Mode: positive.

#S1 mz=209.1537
[79.0547,38](C6H7+)  [81.0704,63](C6H9+)  [93.0703,89](C7H9+)  [95.0859,66](C7H11+)  [107.0857,94](C8H11+)  [121.0648,44](C8H9O+ (loss of C5H12O))  [121.1012,34](C9H13+ (loss of C4H8O2))  [123.1168,43](C9H15+ (loss of C4H6O2))  [135.0803,36](C9H11O+ (loss of C4H10O))  [149.1323,100](C11H17+ (loss of C2H4O2))  [163.1479,73](C12H19+ (loss of CH2O2))  [173.1323,38](C13H17+ (loss of 2 H2O))  [191.1428,77](C13H19O+ (loss of H2O))  [209.1532,41](precursor)
Result: The ion is C13H21O2+. Confidence 1.00. tR 353 s.

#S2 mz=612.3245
[81.0340,12](C5H5O+)  [85.0290,12](C4H5O2+)  [85.0653,75](C5H9O+)  [86.0970,9]  [97.0289,30](C5H5O2+)  [109.0289,21](C6H5O2+)  [127.0390,72](C6H7O3+)  [169.0858,11](C9H13O3+)  [211.0964,24](C11H15O4+)  [229.1068,100](C11H17O5+)  [247.1172,25](C11H19O6+)  [255.1124,15]  [313.1634,43](C16H25O6+)  [331.1752,60](C16H27O7+)
Result: C27H50NO14+; most likely C27H46O14 as [M+NH4]+. No structure assigned. Class: Saccharolipids. Confidence 0.96. tR 353 s.

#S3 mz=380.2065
[95.0860,1]  [120.0445,2]  [135.1168,1]  [146.0600,8](C9H8NO+)  [148.0393,32](C8H6NO2+)  [164.0704,4]  [176.0342,20](C9H6NO3+)  [194.0448,100](C9H8NO4+)  [195.0486,1]  [316.1908,7](C19H26NO3+ (loss of CH2O2 + H2O))  [334.2016,2]  [362.1964,6](C20H28NO5+ (loss of H2O))  [380.2087,1](precursor)
Result: C20H30NO6+; most likely C20H29NO6 as [M+H]+. No structure assigned. Class: Carboxylic acids and derivatives. Confidence 0.98. tR 355 s.

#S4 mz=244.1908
[81.0703,15](C6H9+)  [93.0702,19](C7H9+)  [95.0858,21](C7H11+)  [107.0857,19](C8H11+)  [121.0648,23](C8H9O+)  [139.0751,19]  [149.1323,36](C11H17+ (loss of C2H9NO3))  [153.0907,17]  [163.1478,23](C12H19+ (loss of CH7NO3))  [173.1322,17](C13H17+ (loss of H9NO3))  [181.1584,32](C12H21O+ (loss of CH5NO2))  [191.1427,40](C13H19O+ (loss of 2 H2O + NH3))  [209.1533,100](C13H21O2+ (loss of H2O + NH3))  [227.1638,20](C13H23O3+ (loss of NH3))
Result: C13H26NO3+; most likely C13H22O3 as [M+NH4]+. No structure assigned. Confidence 0.96. tR 357 s.

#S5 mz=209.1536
[79.0547,28](C6H7+)  [81.0704,48](C6H9+)  [93.0703,75](C7H9+)  [95.0859,59](C7H11+)  [107.0858,76](C8H11+)  [109.1014,28](C8H13+)  [121.0649,44](C8H9O+ (loss of C5H12O))  [121.1012,22](C9H13+ (loss of C4H8O2))  [135.0803,31](C9H11O+ (loss of C4H10O))  [149.1323,100](C11H17+ (loss of C2H4O2))  [163.1479,45](C12H19+ (loss of CH2O2))  [173.1323,29](C13H17+ (loss of 2 H2O))  [191.1428,54](C13H19O+ (loss of H2O))  [209.1532,38](precursor)
Result: The ion is C13H21O2+. Confidence 1.00. tR 359 s.

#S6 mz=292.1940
[81.0704,14](C6H9+)  [93.0703,13](C7H9+)  [95.0859,15](C7H11+)  [107.0858,10](C8H11+)  [109.1014,13](C8H13+)  [113.0599,17](C6H9O2+)  [119.0163,23](C4H7O2S+)  [139.0753,14](C8H11O2+)  [149.1324,71](C11H17+)  [153.0909,10](C9H13O2+)  [173.1324,9](C13H17+)  [191.1429,21](C13H19O+)  [209.1534,27](C13H21O2+ (loss of CH9NOS))  [257.1567,100](C14H25O2S+ (loss of H2O + NH3))
Result: C14H30NO3S+; most likely C14H26O3S as [M+NH4]+. No structure assigned. Confidence 0.91. tR 363 s.

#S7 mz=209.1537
[79.0548,34](C6H7+)  [81.0704,63](C6H9+)  [93.0703,81](C7H9+)  [95.0859,58](C7H11+)  [107.0858,88](C8H11+)  [121.0649,32](C8H9O+ (loss of C5H12O))  [121.1013,36](C9H13+ (loss of C4H8O2))  [123.1169,48](C9H15+ (loss of C4H6O2))  [135.0804,34](C9H11O+ (loss of C4H10O))  [149.1324,100](C11H17+ (loss of C2H4O2))  [163.1479,72](C12H19+ (loss of CH2O2))  [173.1323,37](C13H17+ (loss of 2 H2O))  [191.1429,75](C13H19O+ (loss of H2O))  [209.1533,39](precursor)
Result: The ion is C13H21O2+. Confidence 1.00. tR 365 s.

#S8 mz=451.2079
[136.0392,74](C7H6NO2+)  [154.0497,11](C7H8NO3+)  [160.0392,19](C9H6NO2+)  [178.0497,100](C9H8NO3+)  [191.0814,7](C10H11N2O2+)  [196.0603,16](C9H10NO4+)  [209.0920,13](C10H13N2O3+)  [215.0816,5](C12H11N2O2+)  [233.0919,22](C12H13N2O3+)  [237.0868,14](C11H13N2O4+)  [251.1024,23](C12H15N2O4+)  [261.0866,14](C13H13N2O4+)  [279.0973,32](C13H15N2O5+)  [415.3030,11]
Result: C22H31N2O8+; most likely C22H30N2O8 as [M+H]+. No structure assigned. Confidence 0.98. tR 371 s.

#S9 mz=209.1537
[79.0548,43](C6H7+)  [81.0704,68](C6H9+)  [93.0703,92](C7H9+)  [95.0859,55](C7H11+)  [107.0858,99](C8H11+)  [121.0649,32](C8H9O+ (loss of C5H12O))  [121.1013,44](C9H13+ (loss of C4H8O2))  [123.1169,70](C9H15+ (loss of C4H6O2))  [135.0804,39](C9H11O+ (loss of C4H10O))  [149.1324,89](C11H17+ (loss of C2H4O2))  [163.1480,100](C12H19+ (loss of CH2O2))  [173.1324,43](C13H17+ (loss of 2 H2O))  [191.1429,96](C13H19O+ (loss of H2O))  [209.1532,40](precursor)
Result: The ion is C13H21O2+. Confidence 1.00. tR 371 s.

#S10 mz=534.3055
[84.0450,32](C4H6NO+)  [97.0653,30](C6H9O+)  [102.0553,27](C4H8NO2+)  [105.0703,27](C8H9+)  [107.0858,38](C8H11+)  [109.0651,38](C7H9O+)  [121.1013,37](C9H13+)  [133.1012,100](C10H13+)  [171.1168,46](C13H15+)  [185.1325,25](C14H17+)  [223.1481,38](C17H19+)  [241.1587,22](C17H21O+)  [498.2831,43](C29H40NO6+ (loss of 2 H2O))  [516.2947,32](C29H42NO7+ (loss of H2O))
Result: The ion is C29H44NO8+. Confidence 0.93. tR 375 s.

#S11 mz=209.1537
[79.0548,39](C6H7+)  [81.0704,68](C6H9+)  [83.0860,31](C6H11+)  [93.0703,80](C7H9+)  [95.0859,49](C7H11+)  [107.0857,97](C8H11+)  [109.1014,29](C8H13+)  [121.1012,42](C9H13+ (loss of C4H8O2))  [123.1168,71](C9H15+ (loss of C4H6O2))  [135.0803,34](C9H11O+ (loss of C4H10O))  [149.1323,66](C11H17+ (loss of C2H4O2))  [163.1479,100](C12H19+ (loss of CH2O2))  [173.1323,41](C13H17+ (loss of 2 H2O))  [191.1428,89](C13H19O+ (loss of H2O))
Result: The ion is C13H21O2+. Confidence 1.00. tR 377 s.

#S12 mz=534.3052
[84.0449,23](C4H6NO+)  [97.0652,21](C6H9O+)  [102.0553,23](C4H8NO2+)  [105.0702,28](C8H9+)  [107.0858,18](C8H11+)  [109.0650,34](C7H9O+)  [133.1012,100](C10H13+)  [171.1167,37](C13H15+)  [185.1324,17](C14H17+)  [209.1327,16](C16H17+)  [223.1480,27](C17H19+)  [480.2746,16](C29H38NO5+ (loss of 3 H2O))  [498.2845,40](C29H40NO6+ (loss of 2 H2O))  [516.2958,27](C29H42NO7+ (loss of H2O))
Result: The ion is C29H44NO8+. Confidence 0.93. tR 380 s.

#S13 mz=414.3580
[88.0763,7](C4H10NO+)  [93.0700,3]  [95.0858,3]  [111.0445,4]  [114.0916,13](C6H12NO+)  [120.0444,6](C7H6NO+)  [132.1019,100](C6H14NO2+)  [150.1123,6](C6H16NO3+)  [162.0548,45]  [201.0552,3]  [242.1555,3]  [288.1590,22]  [309.2785,66](C20H37O2+)  [414.3602,77](precursor)
Result: The ion is C24H48NO4+. Confidence 1.00. tR 382 s.

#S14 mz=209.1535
[79.0548,37](C6H7+)  [81.0704,66](C6H9+)  [83.0860,33](C6H11+)  [93.0703,80](C7H9+)  [95.0859,52](C7H11+)  [107.0858,100](C8H11+)  [121.1013,45](C9H13+ (loss of C4H8O2))  [123.1169,70](C9H15+ (loss of C4H6O2))  [135.0804,33](C9H11O+ (loss of C4H10O))  [149.1324,73](C11H17+ (loss of C2H4O2))  [163.1479,99](C12H19+ (loss of CH2O2))  [173.1324,41](C13H17+ (loss of 2 H2O))  [191.1429,91](C13H19O+ (loss of H2O))  [209.1533,34](precursor)
Result: The ion is C13H21O2+. Confidence 1.00. tR 383 s.

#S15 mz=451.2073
[104.0625,5]  [136.0393,67](C7H6NO2+)  [154.0498,11](C7H8NO3+)  [164.0341,100](C8H6NO3+)  [182.0448,17](C8H8NO4+)  [191.0814,4](C10H11N2O2+)  [193.0607,3]  [209.0920,16](C10H13N2O3+)  [219.0764,7](C11H11N2O3+)  [221.0557,3]  [237.0868,79](C11H13N2O4+)  [265.0816,33](C12H13N2O5+)  [405.1996,2]  [433.1985,3]
Result: C22H31N2O8+; most likely C22H30N2O8 as [M+H]+. No structure assigned. Confidence 0.99. tR 384 s.
Chance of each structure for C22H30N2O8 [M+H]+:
Urauchimycin A, CCC(C)CC1C(=O)OC(C)C(NC(=O)c2cccc(NC=O)c2O)C(=O)OC(C)C1O 0.16
Urauchimycin B, CC(C)CCC1C(=O)OC(C)C(NC(=O)c2cccc(NC=O)c2O)C(=O)OC(C)C1O 0.11
Kitamycin C, CCCCCC1C(=O)OC(C)C(NC(=O)c2cccc(NC=O)c2O)C(=O)OC(C)C1O 0.07
none of these 0.66

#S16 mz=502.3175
[84.0449,47](C4H6NO+)  [102.0553,55](C4H8NO2+)  [105.0701,24](C8H9+)  [119.0857,59](C9H11+)  [133.0648,53](C9H9O+)  [133.1011,36](C10H13+)  [169.1010,22](C13H13+)  [171.1167,58](C13H15+)  [183.1165,23](C14H15+)  [197.1323,51](C15H17+)  [211.1480,100](C16H19+)  [235.1477,23](C18H19+)  [253.1584,43](C18H21O+)  [365.2465,26](C25H33O2+)
Result: The ion is C29H44NO6+. Confidence 0.98. tR 385 s.

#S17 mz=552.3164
[84.0449,28](C4H6NO+)  [97.0652,100](C6H9O+)  [121.1013,49](C9H13+)  [131.0855,39](C10H11+)  [145.1010,32](C11H13+)  [147.1167,26](C11H15+)  [171.1166,36](C13H15+)  [173.1324,73](C13H17+)  [191.1429,91](C13H19O+)  [199.1481,35](C15H19+)  [223.1479,51](C17H19+)  [241.1584,47](C17H21O+)  [498.2848,31](C29H40NO6+ (loss of 3 H2O))  [516.2957,34](C29H42NO7+ (loss of 2 H2O))
Result: Best ion formula, uncertain: C29H46NO9+. Confidence 0.89. tR 387 s.

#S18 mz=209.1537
[79.0548,35](C6H7+)  [81.0704,63](C6H9+)  [83.0860,30](C6H11+)  [93.0703,85](C7H9+)  [95.0859,54](C7H11+)  [107.0858,97](C8H11+)  [121.1013,43](C9H13+ (loss of C4H8O2))  [123.1169,69](C9H15+ (loss of C4H6O2))  [135.0804,38](C9H11O+ (loss of C4H10O))  [149.1324,74](C11H17+ (loss of C2H4O2))  [163.1480,100](C12H19+ (loss of CH2O2))  [173.1324,41](C13H17+ (loss of 2 H2O))  [191.1429,87](C13H19O+ (loss of H2O))  [209.1531,40](precursor)
Result: The ion is C13H21O2+. Confidence 1.00. tR 389 s.

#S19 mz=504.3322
[84.0449,7](C4H6NO+)  [93.0703,8](C7H9+)  [95.0859,6](C7H11+)  [102.0553,9](C4H8NO2+)  [105.0702,8](C8H9+)  [107.0858,8](C8H11+)  [115.0755,17](C6H11O2+)  [121.1013,100](C9H13+)  [135.0804,17](C9H11O+)  [247.1690,11](C16H23O2+)  [265.1794,7](C16H25O3+)  [283.1902,11](C16H27O4+)  [348.2167,12](C20H30NO4+)  [366.2272,6](C20H32NO5+)
Result: The ion is C29H46NO6+. Confidence 0.98. tR 390 s.

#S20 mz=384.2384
[84.0449,36](C4H6NO+)  [93.0704,43](C7H9+)  [95.0860,36](C7H11+)  [97.0652,25](C6H9O+)  [102.0553,46](C4H8NO2+)  [107.0858,49](C8H11+)  [115.0756,94](C6H11O2+)  [135.0805,100](C9H11O+)  [247.1691,56](C16H23O2+)  [265.1797,34](C16H25O3+)  [283.1902,64](C16H27O4+)  [348.2167,66](C20H30NO4+ (loss of 2 H2O))  [366.2277,27](C20H32NO5+ (loss of H2O))  [384.2372,25](precursor)
Result: The ion is C20H34NO6+. Confidence 1.00. tR 391 s.

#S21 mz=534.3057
[84.0449,27](C4H6NO+)  [97.0652,100](C6H9O+)  [102.0553,24](C4H8NO2+)  [107.0858,41](C8H11+)  [115.0755,26](C6H11O2+)  [121.1013,68](C9H13+)  [133.1012,40](C10H13+)  [171.1168,26](C13H15+)  [173.1324,39](C13H17+)  [191.1429,36](C13H19O+)  [199.1481,22](C15H19+)  [223.1481,37](C17H19+)  [241.1583,25](C17H21O+)  [301.1797,23](C19H25O3+)
Result: The ion is C29H44NO8+. Confidence 0.93. tR 392 s.

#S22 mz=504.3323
[84.0449,6](C4H6NO+)  [93.0704,6](C7H9+)  [95.0860,5](C7H11+)  [102.0553,8](C4H8NO2+)  [105.0701,7](C8H9+)  [107.0858,7](C8H11+)  [115.0756,15](C6H11O2+)  [121.1013,100](C9H13+)  [133.1012,5](C10H13+)  [135.0804,15](C9H11O+)  [247.1691,9](C16H23O2+)  [265.1796,5](C16H25O3+)  [283.1901,11](C16H27O4+)  [348.2167,11](C20H30NO4+)
Result: The ion is C29H46NO6+. Confidence 0.98. tR 396 s.

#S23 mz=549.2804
[81.0704,11](C6H9+)  [95.0859,13](C7H11+)  [121.1013,19]  [136.0392,69](C7H6NO2+ (*c1cccc(NC=O)c1O))  [137.1324,16](C10H17+)  [154.0497,11](C7H8NO3+)  [155.1064,7]  [164.0340,100](C8H6NO3+ (*C(=O)c1cccc(NC=O)c1O))  [169.1221,6]  [182.0447,23](C8H8NO4+)  [183.1378,44](C11H19O2+)  [219.0762,52](C11H11N2O3+)  [247.0710,36](C12H11N2O4+)  [265.0815,13](C12H13N2O5+)
Result: Antimycin A, C28H40N2O9, [M+H]+, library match (level 2). SMILES CCCCCCC1C(=O)OC(C)C(NC(=O)c2cccc(NC=O)c2O)C(=O)OC(C)C1OC(=O)CC(C)C. tR 398 s.

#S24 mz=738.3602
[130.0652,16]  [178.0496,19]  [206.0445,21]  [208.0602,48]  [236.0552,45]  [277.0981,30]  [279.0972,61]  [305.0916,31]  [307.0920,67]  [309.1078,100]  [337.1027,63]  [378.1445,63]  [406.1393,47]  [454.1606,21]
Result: Unknown. tR 409 s.

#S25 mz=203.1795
[81.0703,36](C6H9+)  [93.0702,13](C7H9+)  [95.0858,76](C7H11+)  [105.0701,19](C8H9+ (loss of C7H14))  [107.0857,26](C8H11+ (loss of C7H12))  [109.1013,63](C8H13+ (loss of C7H10))  [119.0855,33](C9H11+ (loss of C6H12))  [121.1011,14](C9H13+ (loss of C6H10))  [123.1168,31](C9H15+ (loss of C6H8))  [133.1010,45](C10H13+ (loss of C5H10))  [147.1165,46](C11H15+ (loss of C4H8))  [161.1322,53](C12H17+ (loss of C3H6))  [175.1478,7](C13H19+ (loss of C2H4))  [203.1791,100](precursor)
Result: The ion is C15H23+. Confidence 1.00. tR 412 s.

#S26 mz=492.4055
[85.1017,100](C6H13+)  [87.0444,6](C4H7O2+)  [89.0601,6]  [99.0808,5](C6H11O+)  [99.1171,12](C7H15+)  [115.0755,6](C6H11O2+)  [117.0912,8](C6H13O2+)  [136.0618,5]  [141.1637,8](C10H21+)  [149.0232,85](C8H5O3+)  [167.0339,6](C8H7O4+)  [175.1333,5](C9H19O3+)  [236.0785,6]  [336.1960,5]
Result: C30H54NO4+; most likely C30H50O4 as [M+NH4]+. No structure assigned. Class: Benzene and substituted derivatives. Confidence 0.90. tR 413 s.
Chance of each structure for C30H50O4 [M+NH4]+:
Diundecyl phthalate, CCCCCCCCCCCOC(=O)c1ccccc1C(=O)OCCCCCCCCCCC 0.04
bis(9-methyldecyl) benzene-1,4-dicarboxylate, CC(C)CCCCCCCCOC(=O)c1ccc(C(=O)OCCCCCCCCC(C)C)cc1 0.03
CCCCCCCCCCCCOC(=O)c1ccc(C(=O)OCCCCCCCCCC)cc1 (in silico) 0.03
none of these 0.90

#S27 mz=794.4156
[81.0342,12](C5H5O+)  [85.0652,24](C5H9O+)  [109.0287,39](C6H5O2+)  [127.0390,100](C6H7O3+)  [131.0709,10](C6H11O3+)  [183.0654,7](C9H11O4+)  [197.0809,30](C10H13O4+)  [201.0755,7](C9H13O5+)  [211.0979,7]  [215.0914,16](C10H15O5+)  [271.1177,8](C13H19O6+)  [285.1327,57](C14H21O6+)  [299.1486,32](C15H23O6+)  [373.1833,8]
Result: C37H64NO17+; most likely C37H60O17 as [M+NH4]+. No structure assigned. Confidence 0.93. tR 413 s.

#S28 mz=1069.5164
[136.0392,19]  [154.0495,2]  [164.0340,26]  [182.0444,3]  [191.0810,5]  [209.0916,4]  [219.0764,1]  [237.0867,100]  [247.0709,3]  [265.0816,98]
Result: Not annotated. tR 415 s.

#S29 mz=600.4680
[85.1018,15](C6H13+)  [87.0447,6](C4H7O2+)  [89.0602,100](C4H9O2+)  [97.1019,5](C7H13+)  [117.0911,6](C6H13O2+)  [133.0859,54](C6H13O3+)  [177.1122,22](C8H17O4+)  [237.0874,8]  [257.2474,8](C16H33O2+)  [265.0814,6]  [301.2748,5]  [415.2531,5](C18H39O10+)  [583.4389,7]  [600.4710,4](precursor)
Result: Tentative: Polidocanol (C30H62O10, [M+NH4]+), CCCCCCCCCCCCOCCOCCOCCOCCOCCOCCOCCOCCOCCO, or a close isomer. Chain, branch and double-bond positions are not determined. tR 417 s.

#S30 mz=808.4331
[81.0341,8](C5H5O+)  [85.0653,40](C5H9O+)  [87.0445,7](C4H7O2+)  [109.0287,40](C6H5O2+)  [127.0391,100](C6H7O3+)  [131.0701,7](C6H11O3+)  [197.0805,29](C10H13O4+)  [201.0761,7](C9H13O5+)  [211.0970,9](C11H15O4+)  [215.0910,17](C10H15O5+)  [285.1330,44](C14H21O6+)  [299.1487,66](C15H23O6+)  [313.1633,9]  [387.1998,10]
Result: C38H66NO17+; most likely C38H62O17 as [M+NH4]+. No structure assigned. Confidence 0.93. tR 417 s.

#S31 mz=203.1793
[81.0703,36](C6H9+)  [93.0702,12](C7H9+)  [95.0858,75](C7H11+)  [105.0700,20](C8H9+ (loss of C7H14))  [107.0857,25](C8H11+ (loss of C7H12))  [109.1013,61](C8H13+ (loss of C7H10))  [119.0855,33](C9H11+ (loss of C6H12))  [121.1011,14](C9H13+ (loss of C6H10))  [123.1167,30](C9H15+ (loss of C6H8))  [133.1010,45](C10H13+ (loss of C5H10))  [147.1165,47](C11H15+ (loss of C4H8))  [161.1321,54](C12H17+ (loss of C3H6))  [175.1478,7](C13H19+ (loss of C2H4))  [203.1790,100](precursor)
Result: The ion is C15H23+. Confidence 1.00. tR 418 s.

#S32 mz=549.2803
[136.0392,33](C7H6NO2+ (*c1cccc(NC=O)c1O))  [146.0234,2]  [154.0496,3](C7H8NO3+)  [164.0340,27](C8H6NO3+ (*C(=O)c1cccc(NC=O)c1O))  [182.0446,2](C8H8NO4+)  [191.0813,8](C10H11N2O2+)  [209.0918,3](C10H13N2O3+)  [219.0762,2](C11H11N2O3+)  [237.0866,100](C11H13N2O4+)  [247.0712,2](C12H11N2O4+)  [265.0815,52](C12H13N2O5+)
Result: C28H40N2O9, seen as [M+H]+. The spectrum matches Antimycin A, CCCCCCC1C(=O)OC(C)C(NC(=O)c2cccc(NC=O)c2O)C(=O)OC(C)C1OC(=O)CC(C)C (MSI level 2). tR 419 s.

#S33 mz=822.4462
[81.0339,10](C5H5O+)  [85.0654,57](C5H9O+)  [109.0288,34](C6H5O2+)  [127.0392,100](C6H7O3+)  [197.0810,20](C10H13O4+)  [211.0971,15](C11H15O4+)  [215.0917,14](C10H15O5+)  [229.1068,10](C11H17O5+)  [285.1332,37](C14H21O6+)  [299.1489,80](C15H23O6+)  [313.1648,26](C16H25O6+)  [376.3189,15]  [387.2010,9](C19H31O8+)  [401.2164,7](C20H33O8+)
Result: C39H68NO17+; most likely C39H64O17 as [M+NH4]+. No structure assigned. Confidence 0.97. tR 421 s.

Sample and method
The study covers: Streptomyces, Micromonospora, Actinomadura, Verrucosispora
MS platform: Q Exactive
Extract: ethyl acetate
Material: bacterial culture crude extract
Method: Q Exactive, C18, positive mode
Strain: PTE-040
Medium: medium A1
Time: 7 days
Study: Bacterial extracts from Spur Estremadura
